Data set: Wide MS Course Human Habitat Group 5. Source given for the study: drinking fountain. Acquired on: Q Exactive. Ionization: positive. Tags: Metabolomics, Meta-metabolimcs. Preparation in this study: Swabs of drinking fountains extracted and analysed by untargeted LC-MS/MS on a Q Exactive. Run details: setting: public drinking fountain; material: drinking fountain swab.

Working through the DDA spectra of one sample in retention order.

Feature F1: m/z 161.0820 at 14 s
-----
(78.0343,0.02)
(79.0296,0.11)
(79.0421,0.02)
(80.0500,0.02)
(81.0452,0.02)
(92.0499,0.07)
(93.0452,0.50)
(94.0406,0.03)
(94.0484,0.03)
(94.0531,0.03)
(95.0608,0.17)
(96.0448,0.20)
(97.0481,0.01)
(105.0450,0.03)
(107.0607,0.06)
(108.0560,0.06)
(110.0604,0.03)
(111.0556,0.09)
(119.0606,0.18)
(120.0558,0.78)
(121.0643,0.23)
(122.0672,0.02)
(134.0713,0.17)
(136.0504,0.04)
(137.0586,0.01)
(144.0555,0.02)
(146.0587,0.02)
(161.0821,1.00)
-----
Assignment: The ion is C8H9N4+.
Peaks:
79.0296 C4H3N2+
92.0499 C6H6N+
93.0452 C5H5N2+
94.0406 C4H4N3+
95.0608 C5H7N2+
107.0607 C6H7N2+
108.0560 C5H6N3+
119.0606 C7H7N2+
120.0558 C6H6N3+
121.0643 C6H7N3+•
134.0713 C7H8N3+
161.0821 C8H9N4+ precursor

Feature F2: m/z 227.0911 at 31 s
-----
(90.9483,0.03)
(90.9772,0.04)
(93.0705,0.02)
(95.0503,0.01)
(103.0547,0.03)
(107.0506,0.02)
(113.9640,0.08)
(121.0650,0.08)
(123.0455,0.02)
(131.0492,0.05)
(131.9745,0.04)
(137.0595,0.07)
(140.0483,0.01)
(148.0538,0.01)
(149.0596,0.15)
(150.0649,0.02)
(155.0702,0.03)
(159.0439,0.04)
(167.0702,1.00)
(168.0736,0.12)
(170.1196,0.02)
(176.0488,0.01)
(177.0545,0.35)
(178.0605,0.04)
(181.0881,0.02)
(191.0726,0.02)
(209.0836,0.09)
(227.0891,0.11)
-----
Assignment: C11H15O5+; most likely C11H14O5 as [M+H]+. No structure assigned.
Peaks:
121.0650 C8H9O+
131.0492 C9H7O+
137.0595 C8H9O2+
149.0596 C9H9O2+
159.0439 C10H7O2+
167.0702 C9H11O3+
177.0545 C10H9O3+
227.0891 C11H15O5+ precursor

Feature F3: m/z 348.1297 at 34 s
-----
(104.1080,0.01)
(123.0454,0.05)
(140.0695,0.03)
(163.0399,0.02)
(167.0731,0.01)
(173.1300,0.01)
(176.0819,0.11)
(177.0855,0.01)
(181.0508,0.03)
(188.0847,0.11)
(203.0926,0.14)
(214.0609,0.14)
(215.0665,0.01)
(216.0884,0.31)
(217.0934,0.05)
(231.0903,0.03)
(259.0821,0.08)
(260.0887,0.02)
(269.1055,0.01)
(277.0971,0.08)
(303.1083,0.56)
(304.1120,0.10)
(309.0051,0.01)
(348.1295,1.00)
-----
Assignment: Kinetin Riboside, OCC1OC(n2cnc3c(NCc4ccco4)ncnc32)C(O)C1O or a close isomer (C15H17N5O5, [M+H]+).
Ranked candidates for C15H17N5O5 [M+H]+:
Kinetin Riboside, OCC1OC(n2cnc3c(NCc4ccco4)ncnc32)C(O)C1O, p=48%
CC#Cc1nc(N)c2c(C(N)=O)cn(C3OC(CO)C(O)C3O)c2n1, p=6%
other, p=46%
Peaks:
176.0819 C9H10N3O+
214.0609 C11H8N3O2+
216.0884 C10H10N5O+
259.0821 C12H11N4O3+
277.0971 C15H11N5O+•
303.1083 C14H15N4O4+
348.1295 C15H18N5O5+ precursor

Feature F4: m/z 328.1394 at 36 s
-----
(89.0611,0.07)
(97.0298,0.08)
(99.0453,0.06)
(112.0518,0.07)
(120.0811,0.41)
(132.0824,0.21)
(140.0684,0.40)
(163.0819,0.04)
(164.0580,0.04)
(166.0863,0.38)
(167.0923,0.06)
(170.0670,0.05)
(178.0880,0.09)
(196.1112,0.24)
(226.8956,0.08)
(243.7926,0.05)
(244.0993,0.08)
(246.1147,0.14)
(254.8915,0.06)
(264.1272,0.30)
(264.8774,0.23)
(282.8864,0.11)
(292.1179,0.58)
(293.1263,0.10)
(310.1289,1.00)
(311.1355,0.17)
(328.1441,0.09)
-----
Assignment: C15H22NO7+; most likely C15H21NO7 as [M+H]+. No structure assigned.
Ranked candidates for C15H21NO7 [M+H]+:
O=CC(NC(Cc1ccccc1)C(=O)O)C(O)C(O)C(O)CO, p=14%
other, p=86%
Peaks:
120.0811 C8H10N+
166.0863 C9H12NO2+
170.0670 C4H12NO6+
292.1179 C15H18NO5+
310.1289 C15H20NO6+
311.1355 C15H21NO6+•

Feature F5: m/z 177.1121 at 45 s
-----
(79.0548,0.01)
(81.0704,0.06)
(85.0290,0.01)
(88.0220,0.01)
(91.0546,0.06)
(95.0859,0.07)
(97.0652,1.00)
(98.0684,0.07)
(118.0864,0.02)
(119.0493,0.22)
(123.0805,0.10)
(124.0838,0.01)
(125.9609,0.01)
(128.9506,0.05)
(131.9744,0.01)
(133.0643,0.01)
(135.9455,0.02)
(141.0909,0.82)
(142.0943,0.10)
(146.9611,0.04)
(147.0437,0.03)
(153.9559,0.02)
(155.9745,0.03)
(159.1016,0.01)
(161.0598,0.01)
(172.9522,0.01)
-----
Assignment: C8H17O4+; most likely C8H16O4 as [M+H]+. No structure assigned.
Ranked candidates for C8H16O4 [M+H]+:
CC(O)C1(O)CCC(O)OC1C (in silico), p=18%
2,3-Dihydropyrenophorolic acid, CC(O)CCC(O)CCC(=O)O, p=4%
other, p=78%
Peaks:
81.0704 C6H9+
91.0546 C7H7+
95.0859 C7H11+
97.0652 C6H9O+
141.0909 C8H13O2+

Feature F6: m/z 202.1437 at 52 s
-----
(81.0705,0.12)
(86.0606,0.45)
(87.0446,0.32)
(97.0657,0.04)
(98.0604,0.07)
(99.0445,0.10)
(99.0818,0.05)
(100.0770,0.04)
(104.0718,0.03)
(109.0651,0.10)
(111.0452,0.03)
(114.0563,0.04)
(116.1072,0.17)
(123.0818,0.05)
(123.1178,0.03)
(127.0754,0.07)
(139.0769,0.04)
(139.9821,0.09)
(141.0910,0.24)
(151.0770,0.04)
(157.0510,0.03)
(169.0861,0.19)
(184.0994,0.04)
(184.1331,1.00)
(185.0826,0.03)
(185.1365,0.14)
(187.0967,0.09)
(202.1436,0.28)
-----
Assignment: C10H20NO3+; most likely C10H19NO3 as [M+H]+. No structure assigned.
Peaks:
81.0705 C6H9+
86.0606 C4H8NO+
87.0446 C4H7O2+
98.0604 C5H8NO+
99.0445 C5H7O2+
109.0651 C7H9O+
116.1072 C6H14NO+
127.0754 C7H11O2+
141.0910 C8H13O2+
184.1331 C10H18NO2+
202.1436 C10H20NO3+ precursor

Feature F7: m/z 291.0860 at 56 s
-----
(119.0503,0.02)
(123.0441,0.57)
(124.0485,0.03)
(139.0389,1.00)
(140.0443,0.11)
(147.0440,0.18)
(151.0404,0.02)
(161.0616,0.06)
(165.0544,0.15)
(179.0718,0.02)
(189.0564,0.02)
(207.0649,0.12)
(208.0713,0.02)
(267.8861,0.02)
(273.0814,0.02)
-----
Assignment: Neutral formula C15H14O6 ([M+H]+); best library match epicatechin, SMILES Oc1cc(O)c2c(c1)OC(c1ccc(O)c(O)c1)C(O)C2. Alternative with the same formula: 3`,4,4`,5,7-Pentahydroxyflavan (Oc1cc(O)c2c(c1)OC(c1ccc(O)c(O)c1)CC2O).
Peaks:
119.0503 C8H7O+
123.0441 C7H7O2+
139.0389 C7H7O3+
147.0440 C9H7O2+
165.0544 C9H9O3+
207.0649 C11H11O4+

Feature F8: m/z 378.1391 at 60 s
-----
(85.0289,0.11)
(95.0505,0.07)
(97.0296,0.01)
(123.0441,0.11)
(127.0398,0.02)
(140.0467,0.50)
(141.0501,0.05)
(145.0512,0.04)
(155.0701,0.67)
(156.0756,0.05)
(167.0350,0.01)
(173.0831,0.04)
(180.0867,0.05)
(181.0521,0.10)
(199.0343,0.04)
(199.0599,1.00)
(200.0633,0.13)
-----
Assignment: Glucosyringic acid, COc1cc(C(=O)O)cc(OC)c1OC1OC(CO)C(O)C(O)C1O or a close isomer (C15H20O10, [M+NH4]+). Likely class: Tannins.
Ranked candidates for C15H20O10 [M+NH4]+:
Glucosyringic acid, COc1cc(C(=O)O)cc(OC)c1OC1OC(CO)C(O)C(O)C1O, p=40%
Benzoic acid + 1O, 2MeO, O-Hex, COc1cc(C(=O)OC2OC(CO)C(O)C(O)C2O)cc(OC)c1O, p=12%
other, p=48%
Peaks:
85.0289 C4H5O2+
123.0441 C7H7O2+
140.0467 C7H8O3+•
155.0701 C8H11O3+
180.0867 C6H14NO5+
199.0599 C9H11O5+

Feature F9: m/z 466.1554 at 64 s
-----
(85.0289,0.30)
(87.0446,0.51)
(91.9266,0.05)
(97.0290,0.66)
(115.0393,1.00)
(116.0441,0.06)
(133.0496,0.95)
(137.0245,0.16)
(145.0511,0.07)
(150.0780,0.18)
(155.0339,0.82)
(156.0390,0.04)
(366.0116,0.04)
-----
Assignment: C18H28NO13+; most likely C18H24O13 as [M+NH4]+. No structure assigned.
Ranked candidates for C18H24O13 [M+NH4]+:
O=C(OC1OC(COC2OCC(O)(CO)C2O)C(O)C(O)C1O)c1ccc(O)c(O)c1, p=13%
O=C(O)c1ccc(O)c(OC2OC(COC3OCC(O)(CO)C3O)C(O)C(O)C2O)c1 (in silico), p=4%
O=C(O)c1ccc(OC2OC(COC3OCC(O)(CO)C3O)C(O)C(O)C2O)c(O)c1 (in silico), p=4%
other, p=79%
Peaks:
85.0289 C4H5O2+
87.0446 C4H7O2+
97.0290 C5H5O2+
115.0393 C5H7O3+
133.0496 C5H9O4+
137.0245 C7H5O3+
155.0339 C7H7O4+

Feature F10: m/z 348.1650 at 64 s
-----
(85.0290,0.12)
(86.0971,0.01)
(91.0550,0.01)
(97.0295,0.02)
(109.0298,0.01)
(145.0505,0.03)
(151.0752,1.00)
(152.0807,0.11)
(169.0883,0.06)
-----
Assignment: Level 3: C15H22O8 | [M+NH4]+ | Homovanillyl alcohol 4-O-glucoside or isomer | COc1cc(CCO)ccc1OC1OC(CO)C(O)C(O)C1O.
Peaks:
85.0290 C4H5O2+
91.0550 C7H7+
145.0505 C6H9O4+
151.0752 C9H11O2+

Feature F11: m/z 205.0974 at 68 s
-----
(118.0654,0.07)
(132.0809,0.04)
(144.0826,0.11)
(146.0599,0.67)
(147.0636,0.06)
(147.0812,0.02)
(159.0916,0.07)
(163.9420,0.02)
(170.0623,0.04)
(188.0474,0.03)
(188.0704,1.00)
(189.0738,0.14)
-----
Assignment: Putatively Tryptophan (C11H12N2O2, [M+H]+): OC(=O)C(N)Cc1c[nH]c2ccccc12 Could also be O=C(O)CNCc1c[nH]c2ccccc12. (Organoheterocyclic compounds / Indoles and derivatives).
Peaks:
118.0654 C8H8N+
132.0809 C9H10N+
146.0599 C9H8NO+
159.0916 C10H11N2+
188.0704 C11H10NO2+

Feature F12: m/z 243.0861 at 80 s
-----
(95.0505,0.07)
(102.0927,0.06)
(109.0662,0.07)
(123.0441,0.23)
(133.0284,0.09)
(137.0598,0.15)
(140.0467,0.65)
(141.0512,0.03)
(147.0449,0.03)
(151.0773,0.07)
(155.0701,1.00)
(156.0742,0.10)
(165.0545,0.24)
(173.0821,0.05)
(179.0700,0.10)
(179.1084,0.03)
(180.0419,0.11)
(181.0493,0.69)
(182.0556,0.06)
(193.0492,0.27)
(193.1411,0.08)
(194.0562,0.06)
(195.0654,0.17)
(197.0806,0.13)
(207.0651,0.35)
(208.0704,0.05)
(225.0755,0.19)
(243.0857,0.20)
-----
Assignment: C11H15O6+; most likely C11H14O6 as [M+H]+. No structure assigned.
Ranked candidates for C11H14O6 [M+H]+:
2,3-dihydroxy-1-(4-hydroxy-3,5-dimethoxyphenyl)propan-1-one, COc1cc(C(=O)C(O)CO)cc(OC)c1O, p=48%
methyl 2-hydroxy-2-(4-hydroxy-3,5-dimethoxyphenyl)acetate, COC(=O)C(O)c1cc(OC)c(O)c(OC)c1, p=4%
other, p=48%
Peaks:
123.0441 C7H7O2+
133.0284 C8H5O2+
137.0598 C8H9O2+
140.0467 C7H8O3+•
155.0701 C8H11O3+
165.0545 C9H9O3+
173.0821 C8H13O4+
179.0700 C10H11O3+
180.0419 C9H8O4+•
181.0493 C9H9O4+
193.0492 C10H9O4+
195.0654 C10H11O4+
197.0806 C10H13O4+
207.0651 C11H11O4+
225.0755 C11H13O5+
243.0857 C11H15O6+ precursor

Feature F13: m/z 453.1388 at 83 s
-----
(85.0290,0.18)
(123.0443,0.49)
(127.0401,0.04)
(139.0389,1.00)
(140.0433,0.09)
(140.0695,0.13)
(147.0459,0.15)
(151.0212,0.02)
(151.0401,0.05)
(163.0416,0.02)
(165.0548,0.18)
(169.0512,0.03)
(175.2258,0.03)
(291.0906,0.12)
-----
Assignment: C21H25O11+; most likely C21H24O11 as [M+H]+. No structure assigned. Likely class: Flavonoids.
Ranked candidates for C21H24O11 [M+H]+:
Catechin 7-O-glucopyranoside, OCC1OC(Oc2cc(O)c3c(c2)OC(c2ccc(O)c(O)c2)C(O)C3)C(O)C(O)C1O, p=50%
Catechin-5-O-glucoside, OCC1OC(Oc2cc(O)cc3c2CC(O)C(c2ccc(O)c(O)c2)O3)C(O)C(O)C1O, p=17%
Catechin 4'-O-glucopyranoside, OCC1OC(Oc2ccc(C3Oc4cc(O)cc(O)c4CC3O)cc2O)C(O)C(O)C1O, p=7%
Catechin 3'-glucoside, OCC1OC(Oc2cc(C3Oc4cc(O)cc(O)c4CC3O)ccc2O)C(O)C(O)C1O, p=5%
other, p=21%
Peaks:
85.0290 C4H5O2+
123.0443 C7H7O2+
127.0401 C6H7O3+
139.0389 C7H7O3+
151.0401 C8H7O3+
165.0548 C9H9O3+

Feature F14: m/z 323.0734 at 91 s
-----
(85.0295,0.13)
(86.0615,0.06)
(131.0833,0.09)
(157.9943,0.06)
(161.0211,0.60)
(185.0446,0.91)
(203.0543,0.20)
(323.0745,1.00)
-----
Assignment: C13H16NaO8+; most likely C13H16O8 as [M+Na]+. No structure assigned. Likely class: Organooxygen compounds.
Ranked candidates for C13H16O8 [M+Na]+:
Benzoic acid + 1O, O-Hex, O=C(O)c1ccccc1OC1OC(CO)C(O)C(O)C1O, p=10%
glucosyl salicylate, O=C(OC1OC(CO)C(O)C(O)C1O)c1ccccc1O, p=7%
other, p=83%
Peaks:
85.0295 C4H5O2+
161.0211 C7H6NaO3+
185.0446 C8H9O5+
203.0543 C8H11O6+
323.0745 C13H16NaO8+ precursor

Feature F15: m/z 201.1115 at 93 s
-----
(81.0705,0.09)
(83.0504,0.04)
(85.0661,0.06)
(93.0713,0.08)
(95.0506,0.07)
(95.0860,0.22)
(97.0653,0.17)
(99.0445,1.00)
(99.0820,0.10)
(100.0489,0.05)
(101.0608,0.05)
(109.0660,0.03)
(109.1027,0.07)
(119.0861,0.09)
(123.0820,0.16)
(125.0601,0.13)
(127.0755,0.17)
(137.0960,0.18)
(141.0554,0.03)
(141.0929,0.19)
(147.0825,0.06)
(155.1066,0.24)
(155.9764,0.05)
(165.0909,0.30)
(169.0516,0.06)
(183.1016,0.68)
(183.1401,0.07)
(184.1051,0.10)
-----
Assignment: The ion is C10H17O4+.
Peaks:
81.0705 C6H9+
95.0860 C7H11+
97.0653 C6H9O+
99.0445 C5H7O2+
101.0608 C5H9O2+
119.0861 C9H11+
125.0601 C7H9O2+
127.0755 C7H11O2+
137.0960 C9H13O+
155.1066 C9H15O2+
165.0909 C10H13O2+
183.1016 C10H15O3+

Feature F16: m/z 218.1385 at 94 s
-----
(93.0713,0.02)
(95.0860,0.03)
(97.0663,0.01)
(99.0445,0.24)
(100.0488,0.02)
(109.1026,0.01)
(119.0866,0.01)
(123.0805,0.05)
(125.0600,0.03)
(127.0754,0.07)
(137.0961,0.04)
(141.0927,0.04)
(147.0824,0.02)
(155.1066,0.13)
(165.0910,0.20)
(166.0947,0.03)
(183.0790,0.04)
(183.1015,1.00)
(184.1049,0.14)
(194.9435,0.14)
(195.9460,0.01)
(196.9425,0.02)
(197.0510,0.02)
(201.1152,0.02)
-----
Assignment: C10H20NO4+; most likely C10H16O4 as [M+NH4]+. No structure assigned.
Ranked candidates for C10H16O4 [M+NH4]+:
6,9-dioxo-decanoic acid, CC(=O)CCC(=O)CCCCC(=O)O, p=18%
other, p=82%
Peaks:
99.0445 C5H7O2+
127.0754 C7H11O2+
155.1066 C9H15O2+
165.0910 C10H13O2+
183.1015 C10H15O3+

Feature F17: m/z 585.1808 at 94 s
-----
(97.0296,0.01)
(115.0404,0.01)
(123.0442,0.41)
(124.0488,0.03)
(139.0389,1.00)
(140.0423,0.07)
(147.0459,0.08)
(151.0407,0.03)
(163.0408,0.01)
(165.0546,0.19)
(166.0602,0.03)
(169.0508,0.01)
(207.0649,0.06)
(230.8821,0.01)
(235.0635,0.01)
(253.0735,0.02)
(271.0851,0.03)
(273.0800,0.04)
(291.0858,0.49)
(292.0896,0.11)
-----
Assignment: The ion is C26H33O15+. Likely class: Flavonoids.
Peaks:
123.0442 C7H7O2+
139.0389 C7H7O3+
165.0546 C9H9O3+
207.0649 C11H11O4+
291.0858 C15H15O6+

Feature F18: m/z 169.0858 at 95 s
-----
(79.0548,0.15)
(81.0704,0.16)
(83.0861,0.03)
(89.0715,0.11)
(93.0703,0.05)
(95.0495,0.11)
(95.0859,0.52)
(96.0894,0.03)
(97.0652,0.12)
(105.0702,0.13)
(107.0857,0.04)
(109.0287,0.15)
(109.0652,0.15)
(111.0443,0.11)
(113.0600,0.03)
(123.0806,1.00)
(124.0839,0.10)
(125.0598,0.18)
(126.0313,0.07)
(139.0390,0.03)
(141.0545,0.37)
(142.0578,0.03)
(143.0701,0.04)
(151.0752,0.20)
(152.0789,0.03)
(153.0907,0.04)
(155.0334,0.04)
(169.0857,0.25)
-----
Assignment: The ion is C9H13O3+.
Peaks:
79.0548 C6H7+
81.0704 C6H9+
93.0703 C7H9+
95.0495 C6H7O+
95.0859 C7H11+
97.0652 C6H9O+
105.0702 C8H9+
109.0287 C6H5O2+
109.0652 C7H9O+
111.0443 C6H7O2+
125.0598 C7H9O2+
141.0545 C7H9O3+
143.0701 C7H11O3+
151.0752 C9H11O2+
169.0857 C9H13O3+ precursor

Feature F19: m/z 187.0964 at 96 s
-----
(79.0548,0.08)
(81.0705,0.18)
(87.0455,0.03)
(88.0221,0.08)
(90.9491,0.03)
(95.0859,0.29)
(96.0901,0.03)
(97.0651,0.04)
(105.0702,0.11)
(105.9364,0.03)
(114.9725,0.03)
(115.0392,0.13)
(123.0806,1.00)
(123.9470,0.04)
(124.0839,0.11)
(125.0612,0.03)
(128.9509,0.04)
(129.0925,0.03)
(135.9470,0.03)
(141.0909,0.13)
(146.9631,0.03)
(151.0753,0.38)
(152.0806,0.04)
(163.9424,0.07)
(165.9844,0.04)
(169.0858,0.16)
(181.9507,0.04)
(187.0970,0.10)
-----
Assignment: The ion is C9H15O4+.
Peaks:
79.0548 C6H7+
81.0705 C6H9+
95.0859 C7H11+
105.0702 C8H9+
115.0392 C5H7O3+
141.0909 C8H13O2+
151.0753 C9H11O2+
169.0858 C9H13O3+
187.0970 C9H15O4+ precursor

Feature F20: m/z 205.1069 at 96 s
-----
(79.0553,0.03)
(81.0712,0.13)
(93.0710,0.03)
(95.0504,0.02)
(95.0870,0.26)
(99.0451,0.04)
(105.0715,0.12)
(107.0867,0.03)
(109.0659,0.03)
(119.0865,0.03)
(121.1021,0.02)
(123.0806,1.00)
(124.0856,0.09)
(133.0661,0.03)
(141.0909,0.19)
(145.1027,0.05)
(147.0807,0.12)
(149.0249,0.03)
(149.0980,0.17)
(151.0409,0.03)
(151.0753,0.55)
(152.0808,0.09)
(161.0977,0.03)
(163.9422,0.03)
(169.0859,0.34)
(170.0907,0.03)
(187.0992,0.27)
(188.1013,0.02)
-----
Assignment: The ion is C9H17O5+. This ion alone may not settle the call.
Peaks:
99.0451 C5H7O2+
141.0909 C8H13O2+
151.0753 C9H11O2+
169.0859 C9H13O3+
